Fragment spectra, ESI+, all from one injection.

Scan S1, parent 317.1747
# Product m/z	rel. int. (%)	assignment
81.0705	12	C6H9+
93.0703	14	C7H9+
95.0859	13	C7H11+
105.0703	13	C8H9+
107.0858	15	C8H11+
119.0859	20	C9H11+
133.1012	16	C10H13+
145.1012	13	C11H13+
149.0962	17	C10H13O+
157.1016	17	C12H13+
169.1016	12	C13H13+
171.1168	16	C13H15+
173.0964	18	C12H13O+
183.1168	13	C14H15+
185.1323	13	C14H17+
187.1117	16	C13H15O+
189.1274	18	C13H17O+
197.0971	12	C14H13O+
197.1324	16	C15H17+
211.1119	17	C15H15O+
211.1478	15
215.1073	15	C14H15O2+
215.1423	13
217.1220	12	C14H17O2+
229.1219	15
239.1429	27	C17H19O+ (loss of C2H6O3)
243.0997	12
243.1379	15	C16H19O2+ (loss of C3H6O2)
257.1173	17	C16H17O3+ (loss of C3H8O)
257.1539	29	C17H21O2+ (loss of C2H4O2)
271.1337	12	C17H19O3+ (loss of C2H6O)
271.1696	26	C18H23O2+ (loss of CH2O2)
285.1496	17	C18H21O3+ (loss of CH4O)
299.1646	54	C19H23O3+ (loss of H2O)
299.2008	17
317.1749	100	precursor
Identity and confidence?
The ion is C19H25O4+. Estimated probability 1.00. It comes off at 9.3 min.

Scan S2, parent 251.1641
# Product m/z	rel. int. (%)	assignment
81.0704	5	C6H9+
83.0497	5	C5H7O+
91.0547	5	C7H7+
93.0703	11	C7H9+
95.0860	11	C7H11+
101.0601	5	C5H9O2+
105.0702	6	C8H9+
107.0858	33	C8H11+
109.1015	18	C8H13+
117.0700	5	C9H9+
119.0857	8	C9H11+
121.1014	17	C9H13+
123.0807	6	C8H11O+
131.0856	21	C10H11+
133.1012	7	C10H13+
135.0805	66	C9H11O+
135.1167	14	C10H15+
137.0961	12	C9H13O+
145.1012	16	C11H13+
147.1168	10	C11H15+
149.0961	18	C10H13O+
149.1325	17	C11H17+
159.1168	41	C12H15+ (loss of C3H8O3)
163.1117	29	C11H15O+ (loss of C4H8O2)
163.1480	20	C12H19+ (loss of C3H4O3)
173.0969	4	C12H13O+ (loss of C3H10O2)
173.1324	42	C13H17+ (loss of C2H6O3)
175.1118	15	C12H15O+ (loss of C3H8O2)
177.0910	11	C11H13O2+ (loss of C4H10O)
177.1272	25	C12H17O+ (loss of C3H6O2)
191.1067	14	C12H15O2+ (loss of C3H8O)
191.1430	97	C13H19O+ (loss of C2H4O2)
201.1273	24	C14H17O+ (loss of CH6O2)
219.1378	87	C14H19O2+ (loss of CH4O)
233.1535	21	C15H21O2+ (loss of H2O)
251.1641	100	precursor
Which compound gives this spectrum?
Ion C15H23O3+, likely [M+H]+ of C15H22O3; structure open. Estimated probability 0.97. It comes off at 9.4 min.

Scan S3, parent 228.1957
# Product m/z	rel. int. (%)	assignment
79.0549	5	C6H7+
81.0705	46	C6H9+
83.0861	39	C6H11+
85.0653	5	C5H9O+
91.0546	8	C7H7+
93.0703	13	C7H9+
95.0860	100	C7H11+
97.0653	9	C6H9O+
97.1016	28	C7H13+
99.0810	4
101.0599	2
105.0699	7	C8H9+
107.0859	6	C8H11+
109.1015	52	C8H13+
111.0807	12	C7H11O+
111.1170	4
115.0756	3
119.0857	21	C9H11+
121.1013	7	C9H13+
123.0807	5	C8H11O+
123.1168	8	C9H15+
129.0912	5	C7H13O2+ (loss of C6H13N)
133.1012	23	C10H13+ (loss of C3H13NO2)
135.1171	5	C10H15+ (loss of C3H11NO2)
137.0960	9
141.0906	2
147.1168	13	C11H15+ (loss of C2H11NO2)
149.1324	8	C11H17+ (loss of C2H9NO2)
151.1114	4
151.1482	15	C11H19+ (loss of C2H7NO2)
155.1056	3
175.1482	67	C13H19+ (loss of 2 H2O + NH3)
193.1585	25	C13H21O+ (loss of H2O + NH3)
210.1854	3
211.1692	7	C13H23O2+ (loss of NH3)
228.1964	12	precursor
What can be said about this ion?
The ion is C13H26NO2+. Estimated probability 1.00. It comes off at 9.4 min.

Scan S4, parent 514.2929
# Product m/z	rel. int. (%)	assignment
81.0704	3
86.0970	22	C5H12N+
91.0546	3
93.0704	4
95.0495	2
95.0859	3
104.1074	87	C5H14NO+
105.0703	3
107.0857	4
109.1014	2
119.0857	3
121.0653	2
121.1013	2
124.9999	10	C2H6O4P+
126.0219	2
131.0855	2
133.1014	3
145.1013	3
147.1167	2
149.0961	2
157.1010	2
162.0761	10	C6H12NO4+
177.0912	2
182.1539	16	C11H20NO+
184.0733	100	C5H15NO4P+
460.3184	4
478.3306	8
496.2841	9	C26H43NO6P+ (loss of H2O)
What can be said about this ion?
Level 3: LPC 18:5 | C26H44NO7P | [M+H]+. It comes off at 9.4 min.

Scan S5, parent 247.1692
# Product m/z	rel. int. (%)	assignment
81.0703	4	C6H9+
91.0549	6	C7H7+
93.0703	5	C7H9+
95.0858	5	C7H11+
105.0704	9	C8H9+
107.0858	8	C8H11+
117.0703	8	C9H9+
119.0858	12	C9H11+
121.1014	4	C9H13+
124.0871	48
131.0857	16	C10H11+
133.1012	7	C10H13+
135.1169	4	C10H15+
139.0390	5
145.1012	63	C11H13+
147.1168	5	C11H15+
149.0957	4	C10H13O+ (loss of C6H10O)
157.1009	4	C12H13+ (loss of C4H10O2)
159.0807	5	C11H11O+ (loss of C5H12O)
159.1168	54	C12H15+ (loss of C4H8O2)
163.1122	11	C11H15O+ (loss of C5H8O)
169.1011	4	C13H13+ (loss of C3H10O2)
173.0962	20	C12H13O+ (loss of C4H10O)
173.1325	14	C13H17+ (loss of C3H6O2)
177.0911	4	C11H13O2+ (loss of C5H10)
187.1118	26	C13H15O+ (loss of C3H8O)
187.1478	8	C14H19+ (loss of C2H4O2)
191.1066	28	C12H15O2+ (loss of C4H8)
201.1279	7	C14H17O+ (loss of C2H6O)
201.1637	42	C15H21+ (loss of CH2O2)
205.1224	17	C13H17O2+ (loss of C3H6)
215.1067	17
219.1741	9	C15H23O+ (loss of CO)
229.1223	10
229.1585	8	C16H21O+ (loss of H2O)
247.1693	100	precursor
What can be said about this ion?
The ion is C16H23O2+. Estimated probability 1.00. It comes off at 9.5 min.

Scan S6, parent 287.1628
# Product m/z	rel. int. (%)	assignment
81.0706	7	C6H9+
93.0703	9	C7H9+
105.0702	9	C8H9+
107.0858	10	C8H11+
109.0651	6	C7H9O+
119.0858	8	C9H11+
121.0649	6	C8H9O+
121.1013	8	C9H13+
131.0854	7	C10H11+
133.1012	12	C10H13+
143.0858	8	C11H11+
145.1012	10	C11H13+
149.0961	13	C10H13O+
157.1011	12	C12H13+
159.1169	12	C12H15+
171.1167	12	C13H15+
173.0959	8	C12H13O+
173.1325	6	C13H17+
183.1170	11	C14H15+
185.0960	8	C13H13O+
185.1320	7
187.1121	12	C13H15O+
199.1116	10	C14H15O+ (loss of C4H8O2)
199.1480	8	C15H19+ (loss of C3H4O3)
205.1221	6	C13H17O2+ (loss of C5H6O)
213.0908	8	C14H13O2+ (loss of C4H10O)
213.1273	9	C15H17O+ (loss of C3H6O2)
223.1494	8	C17H19+ (loss of CH2O2 + H2O)
227.1070	14	C15H15O2+ (loss of C3H8O)
227.1428	23	C16H19O+ (loss of C2H4O2)
229.1226	22	C15H17O2+ (loss of C3H6O)
241.1599	15	C17H21O+ (loss of CH2O2)
245.1535	9	C16H21O2+ (loss of C2H2O)
269.1539	25	C18H21O2+ (loss of H2O)
269.2671	20
287.1636	100	precursor
Annotation?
The ion is C18H23O3+. Estimated probability 1.00. It comes off at 9.5 min.

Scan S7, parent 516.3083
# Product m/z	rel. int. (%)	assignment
79.0548	3
81.0704	4
86.0970	23	C5H12N+
91.0546	4
93.0705	4	C7H9+
95.0495	4
95.0861	5	C7H11+
104.1074	84	C5H14NO+
107.0858	4
109.0649	4	C7H9O+
109.1016	3
119.0859	5	C9H11+
121.0652	3
121.1014	4	C9H13+
123.0808	3
125.0000	10	C2H6O4P+
131.0856	2
133.1012	4	C10H13+
135.0805	3
139.0754	3
145.1014	4
147.0804	3
157.1013	3
167.0706	2
173.0963	3
177.0916	3
182.1542	7	C11H20NO+
184.0733	100	C5H15NO4P+
199.1122	3
205.0863	4	C12H13O3+
227.1068	3
436.3569	8
460.3217	4
478.3307	4
498.3001	8	C26H45NO6P+ (loss of H2O)
516.3135	20	precursor
Best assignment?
LPC 18:4, C26H46NO7P, [M+H]+; lysophosphatidylcholine by its class-specific fragments. Double-bond position and branching are not determined. It comes off at 9.5 min.

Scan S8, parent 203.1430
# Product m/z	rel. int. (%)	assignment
79.0544	3	C6H7+
91.0544	5	C7H7+
93.0704	3	C7H9+
95.0494	2	C6H7O+
95.0859	4	C7H11+
105.0701	10	C8H9+ (loss of C6H10O)
107.0858	7	C8H11+ (loss of C6H8O)
109.0649	3	C7H9O+ (loss of C7H10)
117.0701	5	C9H9+ (loss of C5H10O)
119.0859	13	C9H11+ (loss of C5H8O)
121.1013	4	C9H13+ (loss of C5H6O)
128.0621	3
129.0695	6	C10H9+ (loss of C4H10O)
131.0856	6	C10H11+ (loss of C4H8O)
133.0647	6	C9H9O+ (loss of C5H10)
133.1014	16	C10H13+ (loss of C4H6O)
142.0775	6	C11H10+•
143.0856	16	C11H11+ (loss of C3H8O)
144.0933	2
145.0644	3	C10H9O+ (loss of C4H10)
145.1018	10	C11H13+ (loss of C3H6O)
147.0806	18	C10H11O+ (loss of C4H8)
147.1171	8	C11H15+ (loss of C3H4O)
157.1010	18	C12H13+ (loss of C2H6O)
159.0798	2
159.1167	13	C12H15+ (loss of C2H4O)
160.0882	5	C11H12O+•
161.0960	53	C11H13O+ (loss of C3H6)
161.1321	8	C12H17+ (loss of C2H2O)
170.1089	5
175.1118	20	C12H15O+ (loss of C2H4)
175.1473	4
185.0965	11
185.1324	13	C14H17+ (loss of H2O)
188.0829	3
203.1430	100	precursor
Identity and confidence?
The ion is C14H19O+. Estimated probability 1.00. It comes off at 9.6 min.

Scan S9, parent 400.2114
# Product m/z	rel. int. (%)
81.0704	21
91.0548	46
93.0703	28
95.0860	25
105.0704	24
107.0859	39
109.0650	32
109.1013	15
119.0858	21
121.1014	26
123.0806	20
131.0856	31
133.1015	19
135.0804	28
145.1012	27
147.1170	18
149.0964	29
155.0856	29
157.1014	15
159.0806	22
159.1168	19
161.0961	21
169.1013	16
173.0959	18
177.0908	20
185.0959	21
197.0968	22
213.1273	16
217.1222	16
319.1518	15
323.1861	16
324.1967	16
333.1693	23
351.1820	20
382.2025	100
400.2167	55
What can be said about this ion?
No annotation. It comes off at 9.6 min.

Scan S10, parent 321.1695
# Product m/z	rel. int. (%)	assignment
81.0704	28	C6H9+
83.0497	57	C5H7O+
93.0703	38	C7H9+
95.0859	30	C7H11+
107.0858	32	C8H11+
109.1016	32	C8H13+
119.0857	47	C9H11+
121.1013	28	C9H13+
133.1012	59	C10H13+
135.0806	32	C9H11O+
139.0388	38	C7H7O3+
145.1014	35	C11H13+
147.1167	30	C11H15+
155.0704	29	C8H11O3+
159.0803	28	C11H11O+
159.1167	36	C12H15+
161.0960	40	C11H13O+
173.1327	28	C13H17+
187.1120	33	C13H15O+
201.1270	35
215.1429	31	C15H19O+
219.1384	38	C14H19O2+
219.1741	52	C15H23O+
229.1223	42	C15H17O2+ (loss of C3H8O3)
243.1379	50	C16H19O2+ (loss of C2H6O3)
243.1742	32	C17H23O+ (loss of CH2O4)
261.1490	36	C16H21O3+ (loss of C2H4O2)
261.1851	65
271.1332	31	C17H19O3+ (loss of CH6O2)
271.1696	37
285.1486	33	C18H21O3+ (loss of 2 H2O)
289.1439	29	C17H21O4+ (loss of CH4O)
289.1800	52
303.1592	64	C18H23O4+ (loss of H2O)
303.1956	45
321.1692	100	precursor
Which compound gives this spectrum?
Ion C18H25O5+, likely [M+H]+ of C18H24O5; structure open. Estimated probability 0.81. It comes off at 9.6 min.

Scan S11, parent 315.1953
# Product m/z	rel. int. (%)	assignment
81.0705	14	C6H9+
93.0705	15	C7H9+
95.0859	18	C7H11+
105.0703	18	C8H9+
107.0858	20	C8H11+
109.1015	16	C8H13+
119.0857	19	C9H11+
121.1015	18	C9H13+
131.0855	15	C10H11+
133.1016	17	C10H13+
135.0806	14	C9H11O+
143.0858	14	C11H11+
145.1010	18	C11H13+
149.0959	13	C10H13O+
157.1011	18	C12H13+
159.1172	17	C12H15+
161.0958	15	C11H13O+
169.1013	12	C13H13+
171.1166	21	C13H15+
173.0963	14	C12H13O+
187.1120	13	C13H15O+
189.1271	12	C13H17O+
195.1167	15	C15H15+
199.1119	16	C14H15O+
209.1331	17	C16H17+
213.1277	19	C15H17O+
237.1285	18	C17H17O+ (loss of C3H10O2)
241.1216	26
255.1375	26
255.1749	15	C18H23O+ (loss of C2H4O2)
269.1550	18	C18H21O2+ (loss of C2H6O)
269.1891	18
283.1346	13
297.1485	15
297.1848	34	C20H25O2+ (loss of H2O)
315.1957	100	precursor
Annotation?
The ion is C20H27O3+. Estimated probability 1.00. It comes off at 9.6 min.

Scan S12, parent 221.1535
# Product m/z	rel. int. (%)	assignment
81.0705	3	C6H9+
85.0290	4	C4H5O2+
91.0546	3	C7H7+
93.0705	3	C7H9+
95.0860	4	C7H11+
105.0702	6	C8H9+
107.0858	3	C8H11+
109.0651	2	C7H9O+
119.0857	10	C9H11+
121.1015	7	C9H13+
123.0806	3	C8H11O+ (loss of C6H10O)
133.0648	2	C9H9O+ (loss of C5H12O)
133.1012	13	C10H13+ (loss of C4H8O2)
135.1168	3	C10H15+ (loss of C4H6O2)
137.0600	2	C8H9O2+ (loss of C6H12)
137.1323	2	C10H17+ (loss of C4H4O2)
143.0855	2	C11H11+ (loss of C3H10O2)
145.1009	4	C11H13+ (loss of C3H8O2)
147.0803	2	C10H11O+ (loss of C4H10O)
147.1169	7	C11H15+ (loss of C3H6O2)
151.0754	7	C9H11O2+ (loss of C5H10)
157.1011	2	C12H13+ (loss of C2H8O2)
159.1169	2	C12H15+ (loss of C2H6O2)
161.0963	6	C11H13O+ (loss of C3H8O)
161.1324	30	C12H17+ (loss of C2H4O2)
163.1117	3	C11H15O+ (loss of C3H6O)
165.0909	4	C10H13O2+ (loss of C4H8)
175.1117	5	C12H15O+ (loss of C2H6O)
175.1480	6	C13H19+ (loss of CH2O2)
179.1430	4	C12H19O+ (loss of C2H2O)
185.1323	3	C14H17+ (loss of 2 H2O)
189.0911	3
189.1269	2
203.1056	3
203.1432	5	C14H19O+ (loss of H2O)
221.1535	100	precursor
Identity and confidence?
The ion is C14H21O2+. Estimated probability 1.00. It comes off at 9.6 min.

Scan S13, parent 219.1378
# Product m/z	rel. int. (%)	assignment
79.0548	4	C6H7+
81.0704	5	C6H9+
91.0547	6	C7H7+
93.0705	7	C7H9+
95.0496	6	C6H7O+
95.0859	9	C7H11+
105.0702	10	C8H9+
107.0858	9	C8H11+
117.0702	10	C9H9+
119.0856	10	C9H11+
121.0649	5	C8H9O+ (loss of C6H10O)
121.1012	13	C9H13+ (loss of C5H6O2)
123.0443	10	C7H7O2+ (loss of C7H12)
123.0805	8	C8H11O+ (loss of C6H8O)
131.0856	21	C10H11+ (loss of C4H8O2)
133.1012	6	C10H13+ (loss of C4H6O2)
135.0803	8	C9H11O+ (loss of C5H8O)
135.1167	7	C10H15+ (loss of C4H4O2)
145.0648	6	C10H9O+ (loss of C4H10O)
145.1011	20	C11H13+ (loss of C3H6O2)
149.0958	5	C10H13O+ (loss of C4H6O)
159.0805	16	C11H11O+ (loss of C3H8O)
159.1168	27	C12H15+ (loss of C2H4O2)
161.0963	5	C11H13O+ (loss of C3H6O)
161.1323	6	C12H17+ (loss of C2H2O2)
163.0755	10	C10H11O2+ (loss of C4H8)
173.0967	7	C12H13O+ (loss of C2H6O)
173.1324	43	C13H17+ (loss of CH2O2)
176.0834	6	C11H12O2+•
177.0907	11	C11H13O2+ (loss of C3H6)
177.1278	7	C12H17O+ (loss of C2H2O)
187.1116	6	C13H15O+ (loss of CH4O)
191.1064	6	C12H15O2+ (loss of C2H4)
191.1435	16	C13H19O+ (loss of CO)
201.1274	26	C14H17O+ (loss of H2O)
219.1378	100	precursor
Identity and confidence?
The ion is C14H19O2+. Estimated probability 1.00. It comes off at 9.6 min.

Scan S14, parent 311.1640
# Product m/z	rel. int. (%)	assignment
209.1333	4
237.1275	100	C17H17O+ (loss of C3H6O2)
251.1433	4	C18H19O+ (loss of C2H4O2)
279.1379	29	C19H19O2+ (loss of CH4O)
296.1408	4
311.1638	16	precursor
Best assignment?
The ion is C20H23O3+. Estimated probability 1.00. It comes off at 9.6 min.

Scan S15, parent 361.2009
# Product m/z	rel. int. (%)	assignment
81.0706	23	C6H9+
83.0498	21	C5H7O+
93.0706	21	C7H9+
95.0860	25	C7H11+
97.0651	25	C6H9O+
105.0703	35	C8H9+
107.0860	26	C8H11+
109.0651	23	C7H9O+
119.0856	27	C9H11+
121.1016	26	C9H13+
133.0650	83	C9H9O+
133.1012	22	C10H13+
135.0803	24	C9H11O+
145.1013	25	C11H13+
153.0910	100	C9H13O2+
157.1014	26	C12H13+
159.1168	24	C12H15+
161.0964	27	C11H13O+
171.1171	21	C13H15+
173.0959	19	C12H13O+
191.1064	20	C12H15O2+
205.0860	65	C12H13O3+
217.1226	19	C14H17O2+
227.1067	29	C15H15O2+
241.1226	20	C16H17O2+
255.1387	19	C17H19O2+
269.1532	31
273.1127	36	C16H17O4+ (loss of C5H12O)
283.1696	30	C19H23O2+ (loss of C2H6O3)
285.1488	88	C18H21O3+ (loss of C3H8O2)
287.1643	20	C18H23O3+ (loss of C3H6O2)
301.1801	28	C19H25O3+ (loss of C2H4O2)
311.1644	23	C20H23O3+ (loss of CH6O2)
329.1756	40	C20H25O4+ (loss of CH4O)
343.1904	35	C21H27O4+ (loss of H2O)
361.2006	67	precursor
Best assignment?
The ion is C21H29O5+. Estimated probability 1.00. It comes off at 9.7 min.

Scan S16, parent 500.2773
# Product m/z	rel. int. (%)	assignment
79.0548	30	C6H7+
81.0705	33	C6H9+
85.0654	14	C5H9O+
91.0547	31	C7H7+
93.0705	41	C7H9+
95.0498	17	C6H7O+
95.0860	37	C7H11+
97.0654	11	C6H9O+
105.0703	33	C8H9+
107.0860	37	C8H11+
109.0653	14	C7H9O+
109.1017	26	C8H13+
117.0705	22	C9H9+
119.0858	45	C9H11+
121.0649	12	C8H9O+
121.1016	24	C9H13+
123.0809	15	C8H11O+
129.0549	15	C6H9O3+
131.0858	35	C10H11+
133.1015	28	C10H13+
135.0806	25	C9H11O+
135.1173	13	C10H15+
143.0862	15	C11H11+
145.1010	23	C11H13+
147.1171	14	C11H15+
149.0964	15	C10H13O+
157.1017	16	C12H13+
159.1172	26	C12H15+
161.0965	15	C11H13O+
161.1329	13	C12H17+
171.1171	14	C13H15+
173.1332	14	C13H17+
183.1174	14	C14H15+
185.1331	13	C14H17+
201.1640	11	C15H21+
359.2582	100	C23H35O3+
Which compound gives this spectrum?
LPE 20:5, C25H42NO7P, [M+H]+; lysophosphatidylethanolamine by its class-specific fragments. It comes off at 9.7 min.

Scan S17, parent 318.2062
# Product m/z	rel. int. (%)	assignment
81.0705	4	C6H9+
95.0860	5	C7H11+
107.0857	3
109.0652	3
119.0858	7	C9H11+
121.1013	3
131.0857	3
133.1011	4
135.0808	4
143.0857	3
157.1012	5	C12H13+
159.0803	4	C11H11O+
163.0752	4	C10H11O2+
163.1479	3
171.0807	3
171.1168	17	C13H15+
173.1325	11	C13H17+
181.1010	4
181.1585	4
185.0960	9	C13H13O+
186.1039	9
187.1119	3
191.1430	12	C13H19O+
197.1329	4
199.1118	16	C14H15O+
213.1272	4	C15H17O+
223.1688	11
225.1272	3
227.1068	5
241.1227	4	C16H17O2+ (loss of C3H11NO)
241.1586	9	C17H21O+ (loss of C2H7NO2)
255.1748	7	C18H23O+ (loss of CH5NO2)
265.1583	3
283.1692	100	C19H23O2+ (loss of H2O + NH3)
301.1795	20
318.2106	4	precursor
Identity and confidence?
Ion C19H28NO3+, likely [M+NH4]+ of C19H24O3; structure open. Estimated probability 0.98. It comes off at 9.7 min.

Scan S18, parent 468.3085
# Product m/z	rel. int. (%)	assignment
86.0970	20	C5H12N+
104.1074	87	C5H14NO+
125.0000	8	C2H6O4P+
184.0733	100	C5H15NO4P+
285.2423	3
450.2978	9
468.3084	18	precursor
Identity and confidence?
Fragments are those of a lysophosphatidylcholine. Mass fits LPC 14:0, C22H46NO7P, as [M+H]+. It comes off at 9.7 min.

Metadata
Source given for the study: environmental samples
Mass spectrometer: Q Exactive
Study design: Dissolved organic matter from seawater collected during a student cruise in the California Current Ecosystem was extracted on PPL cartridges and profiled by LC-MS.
Extract: solid-phase extraction, PPL cartridge
Setting: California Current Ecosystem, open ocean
Material: seawater dissolved organic matter
Data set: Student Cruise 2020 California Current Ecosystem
Keywords: DOM, Ocean, CCE
